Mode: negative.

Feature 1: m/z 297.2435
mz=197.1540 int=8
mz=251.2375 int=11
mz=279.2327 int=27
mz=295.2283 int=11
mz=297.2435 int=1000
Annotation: The ion is C18H33O3-. Energy setting: 27.5.
Peak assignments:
197.1540 = C12H21O2-
251.2375 = C17H31O- (CH2O2 lost)
279.2327 = C18H31O2- (H2O lost)
297.2435 = C18H33O3- precursor

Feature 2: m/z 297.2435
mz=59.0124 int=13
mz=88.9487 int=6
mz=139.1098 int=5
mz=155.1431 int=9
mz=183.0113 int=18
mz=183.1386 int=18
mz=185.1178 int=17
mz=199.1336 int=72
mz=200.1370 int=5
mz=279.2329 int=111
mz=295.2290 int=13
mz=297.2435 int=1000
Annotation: The ion is C18H33O3-. Energy setting: 27.5.
Peak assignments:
183.1386 = C11H19O2-
185.1178 = C10H17O3-
199.1336 = C11H19O3- (C7H14 lost)
279.2329 = C18H31O2- (H2O lost)
297.2435 = C18H33O3- precursor

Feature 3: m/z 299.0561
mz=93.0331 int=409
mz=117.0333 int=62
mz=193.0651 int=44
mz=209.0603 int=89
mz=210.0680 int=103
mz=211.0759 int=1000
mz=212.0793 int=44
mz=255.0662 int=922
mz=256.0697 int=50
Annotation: Likely formula C16H12O6 ([M-H]-, ion C16H11O6-). Energy setting: 27.5.
Chance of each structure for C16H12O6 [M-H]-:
CC(=C1C=CC(=O)C(C(=O)O)=C1)c1ccc(O)c(C(=O)O)c1 (12%)
O=C(O)c1ccc(C=Cc2ccc(C(=O)O)c(O)c2)cc1O (5%)
O=C(O)c1cc(C=Cc2ccc(O)c(C(=O)O)c2)ccc1O (3%)
not listed (80%)
Peak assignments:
193.0651 = C14H9O-
209.0603 = C14H9O2- (C2H2O4 lost)
210.0680 = C14H10O2-•
211.0759 = C14H11O2- (C2O4 lost)
255.0662 = C15H11O4- (CO2 lost)

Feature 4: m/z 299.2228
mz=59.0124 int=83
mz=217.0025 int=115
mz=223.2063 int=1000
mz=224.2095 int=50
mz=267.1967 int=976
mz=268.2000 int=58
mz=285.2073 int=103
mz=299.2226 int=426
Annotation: Likely formula C17H32O4 ([M-H]-, ion C17H31O4-). Energy setting: 27.5.
Chance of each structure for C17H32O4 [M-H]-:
16-methoxy-16-oxohexadecanoic acid, COC(=O)CCCCCCCCCCCCCCC(=O)O (41%)
not listed (59%)
Peak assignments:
223.2063 = C15H27O- (C2H4O3 lost)
267.1967 = C16H27O3- (CH4O lost)
285.2073 = C16H29O4- (CH2 lost)
299.2226 = C17H31O4- precursor

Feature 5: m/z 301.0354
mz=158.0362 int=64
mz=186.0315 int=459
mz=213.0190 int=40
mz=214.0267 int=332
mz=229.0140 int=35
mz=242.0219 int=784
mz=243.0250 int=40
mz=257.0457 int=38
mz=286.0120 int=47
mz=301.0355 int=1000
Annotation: The ion is C15H9O7-. Energy setting: 27.5.
Peak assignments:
186.0315 = C11H6O3-•
257.0457 = C14H9O5- (CO2 lost)
301.0355 = C15H9O7- precursor

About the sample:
Study organism: Ginkgo biloba
MS platform: Q Exactive
Title: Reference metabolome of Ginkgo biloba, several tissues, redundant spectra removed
